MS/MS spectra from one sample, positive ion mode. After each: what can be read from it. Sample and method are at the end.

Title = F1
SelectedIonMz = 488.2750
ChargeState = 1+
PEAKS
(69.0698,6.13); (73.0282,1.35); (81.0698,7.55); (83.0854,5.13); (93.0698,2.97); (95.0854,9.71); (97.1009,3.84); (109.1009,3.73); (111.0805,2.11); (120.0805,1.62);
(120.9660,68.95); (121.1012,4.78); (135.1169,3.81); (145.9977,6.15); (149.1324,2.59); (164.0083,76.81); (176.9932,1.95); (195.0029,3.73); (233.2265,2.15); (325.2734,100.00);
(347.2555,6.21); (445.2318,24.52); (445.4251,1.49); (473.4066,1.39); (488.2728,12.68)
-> Ion C22H44NNaO7P+, likely [M+Na]+ of C22H44NO7P; structure open. Likely class: Glycerophospholipids. Estimated probability 0.98. RT 598 s.
Annotated peaks: 69.0698: C5H9+ | 81.0698: C6H9+ | 83.0854: C6H11+ | 95.0854: C7H11+ | 121.1012: C9H13+ | 145.9977: C2H6NNaO3P+ | 164.0083: C2H8NNaO4P+ | 325.2734: C20H37O3+ | 347.2555: C20H36NaO3+ | 445.2318: C20H39NaO7P+ (loss of C2H5N) | 488.2728: C22H44NNaO7P+ (precursor)

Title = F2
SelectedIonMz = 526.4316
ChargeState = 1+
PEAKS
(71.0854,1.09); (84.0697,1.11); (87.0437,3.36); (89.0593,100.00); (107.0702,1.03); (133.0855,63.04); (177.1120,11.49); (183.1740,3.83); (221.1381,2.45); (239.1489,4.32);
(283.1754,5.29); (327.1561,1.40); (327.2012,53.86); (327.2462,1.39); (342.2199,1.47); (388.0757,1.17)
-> Ion C27H60NO8+, likely [M+NH4]+ of C27H56O8; structure open. Estimated probability 0.99. RT 586 s.
Annotated peaks: 239.1489: C10H23O6+ | 283.1754: C12H27O7+ | 327.2012: C14H31O8+
Chance of each structure for C27H56O8 [M+NH4]+: 19% CCCCCCCCCCCCCOCCOCCOCCOCCOCCOCCOCCO | 10% CCCCCCCCCCCC(C)OCCOCCOCCOCCOCCOCCOCCO (in silico) | 71% none of these

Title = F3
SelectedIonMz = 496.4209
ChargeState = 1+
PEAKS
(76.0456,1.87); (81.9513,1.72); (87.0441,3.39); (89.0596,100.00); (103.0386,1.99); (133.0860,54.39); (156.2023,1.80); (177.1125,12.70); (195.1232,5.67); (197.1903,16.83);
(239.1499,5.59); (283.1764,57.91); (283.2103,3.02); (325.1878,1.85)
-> Ion C26H58NO7+, likely [M+NH4]+ of C26H54O7; structure open. Estimated probability 0.92. RT 595 s.
Annotated peaks: 195.1232: C8H19O5+ | 197.1903: C13H25O+
Chance of each structure for C26H54O7 [M+NH4]+: 30% 3,6,9,12,15,18-Hexaoxadotriacontan-1-ol, CCCCCCCCCCCCCCOCCOCCOCCOCCOCCOCCO | 7% CCCCCCCCCCCCC(C)OCCOCCOCCOCCOCCOCCO (in silico) | 63% none of these

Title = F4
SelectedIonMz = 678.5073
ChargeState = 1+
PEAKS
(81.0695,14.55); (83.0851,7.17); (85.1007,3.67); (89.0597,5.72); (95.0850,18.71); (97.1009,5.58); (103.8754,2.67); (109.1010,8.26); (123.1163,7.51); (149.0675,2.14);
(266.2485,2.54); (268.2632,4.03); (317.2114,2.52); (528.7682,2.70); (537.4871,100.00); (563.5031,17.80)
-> Level 3: PE 31:0 | C36H72NO8P | [M+H]+. RT 597 s.
Annotated peaks: 81.0695: C6H9+ | 83.0851: C6H11+ | 95.0850: C7H11+ | 97.1009: C7H13+ | 109.1010: C8H13+ | 123.1163: C9H15+ | 268.2632: C17H34NO+ | 537.4871: C34H65O4+

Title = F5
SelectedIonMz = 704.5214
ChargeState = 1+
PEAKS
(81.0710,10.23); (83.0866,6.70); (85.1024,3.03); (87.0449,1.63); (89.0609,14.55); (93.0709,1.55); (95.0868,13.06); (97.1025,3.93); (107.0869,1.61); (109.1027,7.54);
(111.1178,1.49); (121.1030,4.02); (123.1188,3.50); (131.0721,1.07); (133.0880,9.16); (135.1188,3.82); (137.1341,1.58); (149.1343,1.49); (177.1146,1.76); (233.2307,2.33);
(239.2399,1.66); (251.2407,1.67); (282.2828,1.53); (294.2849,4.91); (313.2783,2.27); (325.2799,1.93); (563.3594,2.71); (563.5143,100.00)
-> Ion formula C38H75NO8P+; adduct and structure open. Estimated probability 0.91. RT 596 s.
Annotated peaks: 563.5143: C33H72O4P+

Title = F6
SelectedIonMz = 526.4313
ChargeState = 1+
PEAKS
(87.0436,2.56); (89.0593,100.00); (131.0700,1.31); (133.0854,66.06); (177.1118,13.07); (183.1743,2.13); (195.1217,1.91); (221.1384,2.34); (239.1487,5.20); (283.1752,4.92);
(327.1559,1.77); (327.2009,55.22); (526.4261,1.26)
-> Ion C27H60NO8+, likely [M+NH4]+ of C27H56O8; structure open. Estimated probability 0.99. RT 600 s.
Annotated peaks: 239.1487: C10H23O6+ | 283.1752: C12H27O7+ | 327.2009: C14H31O8+ | 526.4261: C27H60NO8+ (precursor)
Chance of each structure for C27H56O8 [M+NH4]+: 19% CCCCCCCCCCCCCOCCOCCOCCOCCOCCOCCOCCO | 10% CCCCCCCCCCCC(C)OCCOCCOCCOCCOCCOCCOCCO (in silico) | 71% none of these

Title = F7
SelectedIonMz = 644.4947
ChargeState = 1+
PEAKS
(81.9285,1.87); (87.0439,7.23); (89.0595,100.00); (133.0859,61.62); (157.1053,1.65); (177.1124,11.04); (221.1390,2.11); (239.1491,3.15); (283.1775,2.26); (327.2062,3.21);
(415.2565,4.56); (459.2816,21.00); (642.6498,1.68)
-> Ion C32H70NO11+, likely [M+NH4]+ of C32H66O11; structure open. Likely class: Organooxygen compounds. Estimated probability 0.90. RT 587 s.
Annotated peaks: 87.0439: C4H7O2+ | 89.0595: C4H9O2+ | 133.0859: C6H13O3+ | 177.1124: C8H17O4+ | 459.2816: C20H43O11+
Chance of each structure for C32H66O11 [M+NH4]+: 37% CCCCCCCCCCCCOCCOCCOCCOCCOCCOCCOCCOCCOCCOCCO | 6% CC(C)CC(C)CC(CC(C)C)OCCOCCOCCOCCOCCOCCOCCOCCOCCOCCO | 4% CCCCCCCCCCC(C)OCCOCCOCCOCCOCCOCCOCCOCCOCCOCCO (in silico) | 53% none of these

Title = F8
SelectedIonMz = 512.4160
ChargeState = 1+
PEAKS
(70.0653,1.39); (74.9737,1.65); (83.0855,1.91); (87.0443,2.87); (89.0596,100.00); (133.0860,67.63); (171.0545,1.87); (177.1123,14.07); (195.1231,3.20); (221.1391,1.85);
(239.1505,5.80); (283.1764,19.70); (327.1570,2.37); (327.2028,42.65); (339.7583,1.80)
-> Ion C26H58NO8+, likely [M+NH4]+ of C26H54O8; structure open. Estimated probability 0.96. RT 591 s.
Annotated peaks: 89.0596: C4H9O2+ | 133.0860: C6H13O3+ | 177.1123: C8H17O4+
Chance of each structure for C26H54O8 [M+NH4]+: 30% Dodecylheptaglycol, CCCCCCCCCCCCOCCOCCOCCOCCOCCOCCOCCO | 5% CCCCCCCCCCC(C)OCCOCCOCCOCCOCCOCCOCCO (in silico) | 65% none of these

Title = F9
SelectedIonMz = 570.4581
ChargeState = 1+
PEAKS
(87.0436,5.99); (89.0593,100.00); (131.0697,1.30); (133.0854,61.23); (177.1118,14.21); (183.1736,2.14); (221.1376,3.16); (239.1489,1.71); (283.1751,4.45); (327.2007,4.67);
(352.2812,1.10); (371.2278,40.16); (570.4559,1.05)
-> Ion C29H64NO9+, likely [M+NH4]+ of C29H60O9; structure open. Likely class: Organooxygen compounds. Estimated probability 0.96. RT 591 s.
Annotated peaks: 87.0436: C4H7O2+ | 89.0593: C4H9O2+ | 133.0854: C6H13O3+ | 177.1118: C8H17O4+ | 283.1751: C12H27O7+ | 327.2007: C14H31O8+ | 371.2278: C16H35O9+ | 570.4559: C29H64NO9+ (precursor)
Chance of each structure for C29H60O9 [M+NH4]+: 26% CCCCCCCCCCCC(C)OCCOCCOCCOCCOCCOCCOCCOCCO | 14% CCCCCCCCCCCCCOCCOCCOCCOCCOCCOCCOCCOCCO | 4% CCCCCCCCCCC(CC)OCCOCCOCCOCCOCCOCCOCCOCCO (in silico) | 3% CCCCCCC(CCCCCC)OCCOCCOCCOCCOCCOCCOCCOCCO (in silico) | 53% none of these

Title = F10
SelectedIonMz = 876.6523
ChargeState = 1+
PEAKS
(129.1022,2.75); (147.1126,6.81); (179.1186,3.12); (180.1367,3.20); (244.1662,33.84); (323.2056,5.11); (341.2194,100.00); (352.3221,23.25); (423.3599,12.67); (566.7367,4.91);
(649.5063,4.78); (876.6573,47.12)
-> No annotation. RT 593 s.

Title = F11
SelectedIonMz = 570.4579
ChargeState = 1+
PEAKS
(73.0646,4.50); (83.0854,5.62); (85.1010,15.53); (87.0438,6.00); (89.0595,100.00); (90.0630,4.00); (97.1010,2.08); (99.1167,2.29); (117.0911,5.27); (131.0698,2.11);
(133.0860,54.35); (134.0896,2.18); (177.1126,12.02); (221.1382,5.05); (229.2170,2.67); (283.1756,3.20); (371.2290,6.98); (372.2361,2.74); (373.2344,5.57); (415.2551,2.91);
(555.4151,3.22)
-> Ion C29H64NO9+, likely [M+NH4]+ of C29H60O9; structure open. Estimated probability 0.95. RT 597 s.
Annotated peaks: 73.0646: C4H9O+ | 83.0854: C6H11+ | 85.1010: C6H13+ | 87.0438: C4H7O2+ | 89.0595: C4H9O2+ | 117.0911: C6H13O2+ | 133.0860: C6H13O3+ | 177.1126: C8H17O4+ | 221.1382: C10H21O5+ | 371.2290: C16H35O9+
Chance of each structure for C29H60O9 [M+NH4]+: 26% CCCCCCCCCCCC(C)OCCOCCOCCOCCOCCOCCOCCOCCO | 14% CCCCCCCCCCCCCOCCOCCOCCOCCOCCOCCOCCOCCO | 4% CCCCCCCCCCC(CC)OCCOCCOCCOCCOCCOCCOCCOCCO (in silico) | 3% CCCCCCC(CCCCCC)OCCOCCOCCOCCOCCOCCOCCOCCO (in silico) | 53% none of these

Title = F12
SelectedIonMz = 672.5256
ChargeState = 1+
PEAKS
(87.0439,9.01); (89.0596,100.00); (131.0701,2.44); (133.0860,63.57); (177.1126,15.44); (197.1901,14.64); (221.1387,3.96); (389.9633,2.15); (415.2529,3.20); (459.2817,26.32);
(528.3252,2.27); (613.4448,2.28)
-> Ion C34H74NO11+, likely [M+NH4]+ of C34H70O11; structure open. Likely class: Organooxygen compounds. Estimated probability 0.92. RT 594 s.
Annotated peaks: 87.0439: C4H7O2+ | 89.0596: C4H9O2+ | 133.0860: C6H13O3+ | 177.1126: C8H17O4+ | 197.1901: C13H25O+ | 459.2817: C20H43O11+
Chance of each structure for C34H70O11 [M+NH4]+: 28% CCCCCCCCCCCCCCOCCOCCOCCOCCOCCOCCOCCOCCOCCOCCO | 5% CCCCCCCCCCCCC(C)OCCOCCOCCOCCOCCOCCOCCOCCOCCOCCO (in silico) | 67% none of these

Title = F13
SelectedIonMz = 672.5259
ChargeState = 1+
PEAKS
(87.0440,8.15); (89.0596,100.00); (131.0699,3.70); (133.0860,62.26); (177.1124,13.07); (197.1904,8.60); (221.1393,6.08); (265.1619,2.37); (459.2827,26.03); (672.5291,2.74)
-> Ion C34H74NO11+, likely [M+NH4]+ of C34H70O11; structure open. Likely class: Organooxygen compounds. Estimated probability 0.93. RT 588 s.
Annotated peaks: 87.0440: C4H7O2+ | 89.0596: C4H9O2+ | 133.0860: C6H13O3+ | 177.1124: C8H17O4+ | 197.1904: C13H25O+ | 672.5291: C34H74NO11+ (precursor)
Chance of each structure for C34H70O11 [M+NH4]+: 28% CCCCCCCCCCCCCCOCCOCCOCCOCCOCCOCCOCCOCCOCCOCCO | 5% CCCCCCCCCCCCC(C)OCCOCCOCCOCCOCCOCCOCCOCCOCCOCCO (in silico) | 67% none of these

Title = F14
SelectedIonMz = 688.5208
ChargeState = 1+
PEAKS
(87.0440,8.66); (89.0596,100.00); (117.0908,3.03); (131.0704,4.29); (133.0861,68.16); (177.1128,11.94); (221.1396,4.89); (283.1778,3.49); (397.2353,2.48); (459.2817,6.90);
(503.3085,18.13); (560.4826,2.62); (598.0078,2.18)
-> Ion C34H74NO12+, likely [M+NH4]+ of C34H70O12; structure open. Likely class: Organooxygen compounds. Estimated probability 0.89. RT 588 s.
Annotated peaks: 87.0440: C4H7O2+ | 89.0596: C4H9O2+ | 131.0704: C6H11O3+ | 133.0861: C6H13O3+ | 177.1128: C8H17O4+ | 459.2817: C20H43O11+
Chance of each structure for C34H70O12 [M+NH4]+: 36% CCCCCCCCCCCCOCCOCCOCCOCCOCCOCCOCCOCCOCCOCCOCCO | 4% CCCCCCCCCCC(C)OCCOCCOCCOCCOCCOCCOCCOCCOCCOCCOCCO (in silico) | 60% none of these

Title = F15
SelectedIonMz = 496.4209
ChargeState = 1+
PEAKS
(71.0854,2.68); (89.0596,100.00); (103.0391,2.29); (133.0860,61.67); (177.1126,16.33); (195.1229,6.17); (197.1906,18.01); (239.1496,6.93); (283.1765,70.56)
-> Ion C26H58NO7+, likely [M+NH4]+ of C26H54O7; structure open. Likely class: Organooxygen compounds. Estimated probability 0.92. RT 590 s.
Annotated peaks: 195.1229: C8H19O5+ | 197.1906: C13H25O+ | 239.1496: C10H23O6+
Chance of each structure for C26H54O7 [M+NH4]+: 30% 3,6,9,12,15,18-Hexaoxadotriacontan-1-ol, CCCCCCCCCCCCCCOCCOCCOCCOCCOCCOCCO | 7% CCCCCCCCCCCCC(C)OCCOCCOCCOCCOCCOCCO (in silico) | 63% none of these

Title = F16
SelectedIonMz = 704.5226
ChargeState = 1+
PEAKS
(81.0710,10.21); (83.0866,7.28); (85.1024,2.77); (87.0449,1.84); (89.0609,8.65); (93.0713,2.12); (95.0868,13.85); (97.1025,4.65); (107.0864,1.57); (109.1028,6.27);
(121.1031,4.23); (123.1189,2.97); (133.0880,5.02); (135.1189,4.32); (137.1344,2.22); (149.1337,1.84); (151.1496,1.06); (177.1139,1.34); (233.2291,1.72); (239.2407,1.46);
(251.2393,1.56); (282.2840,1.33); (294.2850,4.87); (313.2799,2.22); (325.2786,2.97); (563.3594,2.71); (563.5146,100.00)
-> Ion formula C38H75NO8P+; adduct and structure open. Estimated probability 0.91. RT 591 s.
Annotated peaks: 563.5146: C33H72O4P+

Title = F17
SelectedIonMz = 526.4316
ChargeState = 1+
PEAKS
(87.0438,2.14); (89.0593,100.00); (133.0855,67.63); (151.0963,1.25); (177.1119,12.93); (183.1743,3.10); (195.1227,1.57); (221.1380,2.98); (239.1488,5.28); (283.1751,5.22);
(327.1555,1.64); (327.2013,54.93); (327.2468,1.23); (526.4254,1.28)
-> Ion C27H60NO8+, likely [M+NH4]+ of C27H56O8; structure open. Likely class: Organooxygen compounds. Estimated probability 0.99. RT 592 s.
Annotated peaks: 239.1488: C10H23O6+ | 283.1751: C12H27O7+ | 327.2013: C14H31O8+ | 526.4254: C27H60NO8+ (precursor)
Chance of each structure for C27H56O8 [M+NH4]+: 19% CCCCCCCCCCCCCOCCOCCOCCOCCOCCOCCOCCO | 10% CCCCCCCCCCCC(C)OCCOCCOCCOCCOCCOCCOCCO (in silico) | 71% none of these

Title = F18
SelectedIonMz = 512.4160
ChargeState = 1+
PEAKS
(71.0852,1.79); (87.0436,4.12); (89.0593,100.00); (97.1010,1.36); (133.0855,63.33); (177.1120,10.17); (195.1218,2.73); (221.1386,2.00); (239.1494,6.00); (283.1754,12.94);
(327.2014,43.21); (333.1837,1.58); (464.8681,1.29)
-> Ion C26H58NO8+, likely [M+NH4]+ of C26H54O8; structure open. Estimated probability 0.96. RT 598 s.
Annotated peaks: 87.0436: C4H7O2+ | 89.0593: C4H9O2+ | 133.0855: C6H13O3+ | 177.1120: C8H17O4+ | 239.1494: C10H23O6+ | 283.1754: C12H27O7+ | 327.2014: C14H31O8+
Chance of each structure for C26H54O8 [M+NH4]+: 30% Dodecylheptaglycol, CCCCCCCCCCCCOCCOCCOCCOCCOCCOCCOCCO | 5% CCCCCCCCCCC(C)OCCOCCOCCOCCOCCOCCOCCO (in silico) | 65% none of these

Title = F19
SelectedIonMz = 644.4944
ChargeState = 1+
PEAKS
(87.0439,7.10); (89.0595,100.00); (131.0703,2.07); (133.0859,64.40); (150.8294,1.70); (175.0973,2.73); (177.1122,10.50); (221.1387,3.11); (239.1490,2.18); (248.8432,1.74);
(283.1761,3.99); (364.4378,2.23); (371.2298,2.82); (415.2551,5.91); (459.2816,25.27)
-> Ion C32H70NO11+, likely [M+NH4]+ of C32H66O11; structure open. Estimated probability 0.90. RT 592 s.
Annotated peaks: 87.0439: C4H7O2+ | 89.0595: C4H9O2+ | 133.0859: C6H13O3+ | 177.1122: C8H17O4+ | 415.2551: C18H39O10+ | 459.2816: C20H43O11+
Chance of each structure for C32H66O11 [M+NH4]+: 37% CCCCCCCCCCCCOCCOCCOCCOCCOCCOCCOCCOCCOCCOCCO | 6% CC(C)CC(C)CC(CC(C)C)OCCOCCOCCOCCOCCOCCOCCOCCOCCOCCO | 4% CCCCCCCCCCC(C)OCCOCCOCCOCCOCCOCCOCCOCCOCCOCCO (in silico) | 53% none of these

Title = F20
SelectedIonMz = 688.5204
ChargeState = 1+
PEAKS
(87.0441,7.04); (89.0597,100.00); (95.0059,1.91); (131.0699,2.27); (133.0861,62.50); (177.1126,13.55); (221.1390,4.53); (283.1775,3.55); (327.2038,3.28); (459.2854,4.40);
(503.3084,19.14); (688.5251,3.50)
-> Ion C34H74NO12+, likely [M+NH4]+ of C34H70O12; structure open. Estimated probability 0.89. RT 593 s.
Annotated peaks: 87.0441: C4H7O2+ | 89.0597: C4H9O2+ | 133.0861: C6H13O3+ | 177.1126: C8H17O4+ | 221.1390: C10H21O5+ | 688.5251: C34H74NO12+ (precursor)
Chance of each structure for C34H70O12 [M+NH4]+: 36% CCCCCCCCCCCCOCCOCCOCCOCCOCCOCCOCCOCCOCCOCCOCCO | 4% CCCCCCCCCCC(C)OCCOCCOCCOCCOCCOCCOCCOCCOCCOCCOCCO (in silico) | 60% none of these

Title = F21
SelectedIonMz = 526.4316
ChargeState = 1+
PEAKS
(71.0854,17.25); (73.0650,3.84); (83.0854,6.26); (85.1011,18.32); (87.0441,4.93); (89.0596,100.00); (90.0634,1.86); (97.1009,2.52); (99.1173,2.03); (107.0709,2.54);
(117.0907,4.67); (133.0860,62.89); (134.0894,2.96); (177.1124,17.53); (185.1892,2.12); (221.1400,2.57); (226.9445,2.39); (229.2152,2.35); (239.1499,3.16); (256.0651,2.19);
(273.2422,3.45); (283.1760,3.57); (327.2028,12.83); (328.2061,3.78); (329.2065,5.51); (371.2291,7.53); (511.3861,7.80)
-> Ion C27H60NO8+, likely [M+NH4]+ of C27H56O8; structure open. Likely class: Organooxygen compounds. Estimated probability 0.95. RT 596 s.
Annotated peaks: 71.0854: C5H11+ | 83.0854: C6H11+ | 85.1011: C6H13+ | 87.0441: C4H7O2+ | 117.0907: C6H13O2+
Chance of each structure for C27H56O8 [M+NH4]+: 19% CCCCCCCCCCCCCOCCOCCOCCOCCOCCOCCOCCO | 10% CCCCCCCCCCCC(C)OCCOCCOCCOCCOCCOCCOCCO (in silico) | 71% none of these

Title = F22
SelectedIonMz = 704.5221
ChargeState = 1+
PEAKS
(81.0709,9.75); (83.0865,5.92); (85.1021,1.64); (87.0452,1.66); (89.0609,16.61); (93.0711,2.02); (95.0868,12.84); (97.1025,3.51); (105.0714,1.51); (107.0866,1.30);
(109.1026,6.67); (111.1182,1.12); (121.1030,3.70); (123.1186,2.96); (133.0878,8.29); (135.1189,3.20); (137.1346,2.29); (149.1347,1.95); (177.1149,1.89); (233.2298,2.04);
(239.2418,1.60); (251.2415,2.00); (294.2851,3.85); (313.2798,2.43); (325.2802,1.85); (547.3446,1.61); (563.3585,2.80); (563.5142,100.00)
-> Ion formula C38H75NO8P+; adduct and structure open. Likely class: Glycerophospholipids. Estimated probability 0.91. RT 600 s.
Annotated peaks: 563.5142: C33H72O4P+

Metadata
Sample origin: Escherichia coli
Instrument: Orbitrap ID-X
Study design: Lasso peptide biosynthetic gene clusters were expressed in heterologous hosts (Burkholderia, Escherichia coli, Streptomyces coelicolor). Cultures were grown in different media and extracted with several methods, with empty-vector strains as controls.
Medium: LB
Method: Orbitrap ID-X LC-MS/MS
Extract: methanol pellet extraction
Project: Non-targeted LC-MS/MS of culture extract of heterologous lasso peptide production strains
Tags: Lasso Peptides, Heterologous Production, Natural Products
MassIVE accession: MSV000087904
